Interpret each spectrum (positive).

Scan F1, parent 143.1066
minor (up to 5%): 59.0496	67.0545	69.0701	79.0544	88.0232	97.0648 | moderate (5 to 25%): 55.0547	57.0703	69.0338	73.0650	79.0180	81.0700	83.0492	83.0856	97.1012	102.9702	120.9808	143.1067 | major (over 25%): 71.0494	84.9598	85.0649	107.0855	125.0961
Likely formula C8H14O2 ([M+H]+, ion C8H15O2+). It comes off at 0.9 min.
Peaks:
  143.1067 C8H15O2+ (precursor)
  125.0961 C8H13O+ (loss of H2O)
  107.0855 C8H11+ (loss of 2 H2O)
  97.1012 C7H13+ (loss of CH2O2)
  85.0649 C5H9O+ (loss of C3H6O)
  83.0856 C6H11+ (loss of C2H4O2)
  83.0492 C5H7O+ (loss of C3H8O)
  81.0700 C6H9+ (loss of C2H6O2)
  79.0544 C6H7+ (loss of C2H8O2)
  73.0650 C4H9O+ (loss of C4H6O)
  71.0494 C4H7O+ (loss of C4H8O)
  69.0701 C5H9+ (loss of C3H6O2)
  69.0338 C4H5O+ (loss of C4H10O)
  67.0545 C5H7+ (loss of C3H8O2)
  57.0703 C4H9+ (loss of C4H6O2)
  55.0547 C4H7+ (loss of C4H8O2)

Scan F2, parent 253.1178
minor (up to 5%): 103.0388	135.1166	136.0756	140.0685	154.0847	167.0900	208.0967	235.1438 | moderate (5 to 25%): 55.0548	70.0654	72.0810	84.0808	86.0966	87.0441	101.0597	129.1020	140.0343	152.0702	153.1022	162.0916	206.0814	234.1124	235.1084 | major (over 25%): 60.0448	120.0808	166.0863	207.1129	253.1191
Tentative: Ser-phe (C12H16N2O4, [M+H]+), OC(=O)C(Cc1ccccc1)NC(=O)C(N)CO, or a close isomer. It comes off at 1.0 min.
Peaks:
  253.1191 C12H17N2O4+ (precursor)
  235.1084 C12H15N2O3+ (loss of H2O)
  207.1129 C11H15N2O2+ (loss of CH2O2)
  166.0863 C9H12NO2+ (loss of C3H5NO2)
  162.0916 C10H12NO+ (loss of C2H5NO3)
  136.0756 C8H10NO+
  129.1020 C6H13N2O+
  120.0808 C8H10N+
  86.0966 C5H12N+
  84.0808 C5H10N+
  72.0810 C4H10N+
  70.0654 C4H8N+
  60.0448 C2H6NO+

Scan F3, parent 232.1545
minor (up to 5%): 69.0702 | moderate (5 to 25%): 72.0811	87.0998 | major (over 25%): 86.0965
Ion formula C11H22NO4+; adduct and structure open. It comes off at 0.8 min.
Peaks:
  86.0965 C5H12N+
  72.0811 C4H10N+
  69.0702 C5H9+

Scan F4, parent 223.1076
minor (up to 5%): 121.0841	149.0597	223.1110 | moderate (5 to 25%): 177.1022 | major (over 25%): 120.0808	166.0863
[M+H]+, C11H14N2O3, C(=O)(CN)NC(Cc1ccccc1)C(=O)O, Glycyl-L-phenylalanine [level 2]. It comes off at 1.0 min.
Peaks:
  177.1022 C10H13N2O+ (loss of CH2O2)
  166.0863 C9H12NO2+ (loss of C2H3NO)
  149.0597 C9H9O2+ (loss of C2H6N2O)
  120.0808 C8H10N+ phenylalanine immonium

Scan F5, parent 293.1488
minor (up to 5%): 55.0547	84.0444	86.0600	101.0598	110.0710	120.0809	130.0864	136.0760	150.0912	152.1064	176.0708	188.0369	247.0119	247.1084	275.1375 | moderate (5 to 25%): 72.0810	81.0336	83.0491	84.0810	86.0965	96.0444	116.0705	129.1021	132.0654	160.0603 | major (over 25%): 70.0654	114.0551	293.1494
Formula C15H20N2O4 ([M+H]+), rings plus double bonds: 7. No structure assigned. It comes off at 0.9 min.
Peaks:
  293.1494 C15H21N2O4+ (precursor)
  275.1375 C15H19N2O3+ (loss of H2O)
  247.1084 C13H15N2O3+ (loss of C2H6O)
  176.0708 C10H10NO2+
  160.0603 C6H10NO4+
  152.1064 C9H14NO+
  150.0912 C9H12NO+
  136.0760 C8H10NO+
  132.0654 C5H10NO3+
  130.0864 C6H12NO2+
  129.1021 C6H13N2O+
  120.0809 C8H10N+
  116.0705 C5H10NO2+
  114.0551 C5H8NO2+
  101.0598 C5H9O2+
  96.0444 C5H6NO+
  86.0965 C5H12N+
  86.0600 C4H8NO+
  84.0810 C5H10N+
  84.0444 C4H6NO+
  83.0491 C5H7O+
  81.0336 C5H5O+
  72.0810 C4H10N+
  70.0654 C4H8N+
  55.0547 C4H7+

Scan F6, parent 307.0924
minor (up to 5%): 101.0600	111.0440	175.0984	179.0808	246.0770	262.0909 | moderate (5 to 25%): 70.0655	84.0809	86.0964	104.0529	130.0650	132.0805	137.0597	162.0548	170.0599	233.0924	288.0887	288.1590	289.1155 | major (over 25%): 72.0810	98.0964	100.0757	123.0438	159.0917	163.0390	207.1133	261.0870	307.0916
Tentative composition C14H15N2O6+. It comes off at 0.9 min.
Peaks:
  307.0916 C14H15N2O6+ (precursor)
  261.0870 C13H13N2O4+ (loss of CH2O2)
  246.0770 C13H12NO4+ (loss of CH3NO2)
  233.0924 C12H13N2O3+ (loss of C2H2O3)
  207.1133 C11H15N2O2+ (loss of C3O4)
  179.0808 C9H11N2O2+
  170.0599 C11H8NO+
  163.0390 C9H7O3+
  162.0548 C9H8NO2+
  159.0917 C10H11N2+
  137.0597 C8H9O2+
  132.0805 C9H10N+
  130.0650 C9H8N+
  123.0438 C7H7O2+
  111.0440 C6H7O2+
  101.0600 C5H9O2+
  100.0757 C5H10NO+
  84.0809 C5H10N+
  72.0810 C4H10N+
  70.0655 C4H8N+

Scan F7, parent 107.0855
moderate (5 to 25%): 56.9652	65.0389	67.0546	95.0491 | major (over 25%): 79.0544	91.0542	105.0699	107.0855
Ion formula C8H11+; adduct and structure open. It comes off at 0.9 min.
Peaks:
  107.0855 C8H11+ (precursor)
  91.0542 C7H7+ (loss of CH4)
  79.0544 C6H7+ (loss of C2H4)
  67.0546 C5H7+ (loss of C3H4)
  65.0389 C5H5+ (loss of C3H6)
Ranked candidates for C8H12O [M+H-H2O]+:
  2,5-dimethylcyclohexa-2,4-dien-1-ol, CC1=CC=C(C)C(O)C1: 0.07
  1,5-dimethylcyclohexa-2,4-dien-1-ol, CC1=CC=CC(C)(O)C1: 0.06
  1,4-dimethylcyclohexa-2,4-dien-1-ol, CC1=CCC(C)(O)C=C1: 0.05
  something else: 0.82

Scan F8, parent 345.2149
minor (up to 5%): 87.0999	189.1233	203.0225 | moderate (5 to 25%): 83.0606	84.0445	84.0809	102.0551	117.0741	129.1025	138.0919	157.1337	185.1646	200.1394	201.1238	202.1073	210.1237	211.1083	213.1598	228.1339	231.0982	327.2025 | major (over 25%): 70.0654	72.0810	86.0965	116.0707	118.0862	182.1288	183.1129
Likely formula C15H28N4O5 ([M+H]+, ion C15H29N4O5+). It comes off at 0.9 min.
Peaks:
  327.2025 C15H27N4O4+ (loss of H2O)
  231.0982 C9H15N2O5+
  228.1339 C10H18N3O3+
  213.1598 C11H21N2O2+
  211.1083 C10H15N2O3+
  210.1237 C10H16N3O2+
  202.1073 C9H16NO4+
  201.1238 C9H17N2O3+
  200.1394 C9H18N3O2+
  189.1233 C8H17N2O3+
  185.1646 C10H21N2O+
  183.1129 C9H15N2O2+
  182.1288 C9H16N3O+
  157.1337 C8H17N2O+
  138.0919 C8H12NO+
  129.1025 C6H13N2O+
  118.0862 C5H12NO2+
  116.0707 C5H10NO2+
  102.0551 C4H8NO2+
  86.0965 C5H12N+
  84.0809 C5H10N+
  84.0445 C4H6NO+
  83.0606 C4H7N2+
  72.0810 C4H10N+
  70.0654 C4H8N+

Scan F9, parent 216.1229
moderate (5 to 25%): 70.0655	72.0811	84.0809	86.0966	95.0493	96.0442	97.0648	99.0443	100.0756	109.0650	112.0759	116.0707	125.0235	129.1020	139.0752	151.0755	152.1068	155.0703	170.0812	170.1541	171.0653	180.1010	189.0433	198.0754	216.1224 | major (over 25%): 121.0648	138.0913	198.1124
Likely formula C10H17NO4 ([M+H]+, ion C10H18NO4+). It comes off at 0.9 min.
Peaks:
  216.1224 C10H18NO4+ (precursor)
  198.1124 C10H16NO3+ (loss of H2O)
  180.1010 C10H14NO2+ (loss of 2 H2O)
  171.0653 C8H11O4+ (loss of C2H7N)
  170.0812 C8H12NO3+ (loss of C2H6O)
  155.0703 C8H11O3+ (loss of C2H7NO)
  152.1068 C9H14NO+ (loss of CH2O2 + H2O)
  151.0755 C9H11O2+ (loss of CH7NO2)
  139.0752 C8H11O2+ (loss of C2H7NO2)
  138.0913 C8H12NO+ (loss of C2H6O3)
  121.0648 C8H9O+ (loss of C2H9NO3)
  116.0707 C5H10NO2+
  112.0759 C6H10NO+
  109.0650 C7H9O+
  100.0756 C5H10NO+
  99.0443 C5H7O2+
  97.0648 C6H9O+
  96.0442 C5H6NO+
  95.0493 C6H7O+
  86.0966 C5H12N+
  84.0809 C5H10N+
  72.0811 C4H10N+
  70.0655 C4H8N+

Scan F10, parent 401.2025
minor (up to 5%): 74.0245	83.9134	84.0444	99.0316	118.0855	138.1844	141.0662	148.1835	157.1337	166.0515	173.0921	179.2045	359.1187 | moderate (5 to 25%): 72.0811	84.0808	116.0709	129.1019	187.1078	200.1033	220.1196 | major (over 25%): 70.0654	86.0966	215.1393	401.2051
Likely formula C17H28N4O7 ([M+H]+, ion C17H29N4O7+). It comes off at 0.8 min.
Peaks:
  401.2051 C17H29N4O7+ (precursor)
  215.1393 C10H19N2O3+
  200.1033 C8H14N3O3+
  187.1078 C8H15N2O3+
  173.0921 C7H13N2O3+
  157.1337 C8H17N2O+
  141.0662 C6H9N2O2+
  129.1019 C6H13N2O+
  118.0855 C5H12NO2+
  116.0709 C5H10NO2+
  86.0966 C5H12N+
  84.0808 C5H10N+
  84.0444 C4H6NO+
  72.0811 C4H10N+
  70.0654 C4H8N+
Ranked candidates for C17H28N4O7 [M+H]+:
  CC(C)C(NC(=O)C1CCCN1C(=O)C(CCC(=O)O)NC(=O)CN)C(=O)O (in silico): 0.13
  something else: 0.87

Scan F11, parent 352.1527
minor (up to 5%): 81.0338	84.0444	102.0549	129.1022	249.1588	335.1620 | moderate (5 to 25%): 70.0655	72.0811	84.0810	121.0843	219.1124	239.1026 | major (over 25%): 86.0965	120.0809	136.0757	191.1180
Likely formula C16H21N3O6 ([M+H]+, ion C16H22N3O6+). It comes off at 0.9 min.
Peaks:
  239.1026 C11H15N2O4+
  219.1124 C12H15N2O2+
  191.1180 C11H15N2O+
  136.0757 C8H10NO+
  120.0809 C8H10N+
  86.0965 C5H12N+
  84.0810 C5H10N+
  72.0811 C4H10N+
  70.0655 C4H8N+
Ranked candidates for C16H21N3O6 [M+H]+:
  Gly-Phe-Glu, NCC(=O)NC(Cc1ccccc1)C(=O)NC(CCC(=O)O)C(=O)O: 0.05
  Phe-Gly-Glu, NC(Cc1ccccc1)C(=O)NCC(=O)NC(CCC(=O)O)C(=O)O: 0.05
  something else: 0.90

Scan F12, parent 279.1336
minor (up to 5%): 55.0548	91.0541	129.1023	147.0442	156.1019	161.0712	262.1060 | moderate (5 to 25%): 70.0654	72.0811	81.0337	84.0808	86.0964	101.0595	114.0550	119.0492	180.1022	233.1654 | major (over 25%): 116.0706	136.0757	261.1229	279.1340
[M+H]+ of C14H18N2O4. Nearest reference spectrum tyrosyl-proline, NC(Cc1ccc(O)cc1)C(=O)N1CCCC1C(=O)O; the fit is partial, so an isomer is as likely. It comes off at 0.8 min.
Peaks:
  279.1340 C14H19N2O4+ (precursor)
  262.1060 C14H16NO4+ (loss of NH3)
  147.0442 C9H7O2+
  136.0757 C8H10NO+
  119.0492 C8H7O+
  116.0706 C5H10NO2+
  114.0550 C5H8NO2+
  91.0541 C7H7+
  86.0964 C5H12N+
  84.0808 C5H10N+
  72.0811 C4H10N+
  70.0654 C4H8N+

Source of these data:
Source: Homo sapiens
MS platform: Q Exactive
Method: C18 RP-UHPLC Q Exactive positive
Material: feces
Dose: 20 mg feces
Project: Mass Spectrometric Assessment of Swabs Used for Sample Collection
Keywords: Swab, metabolomics, GNPS, feces
Accession: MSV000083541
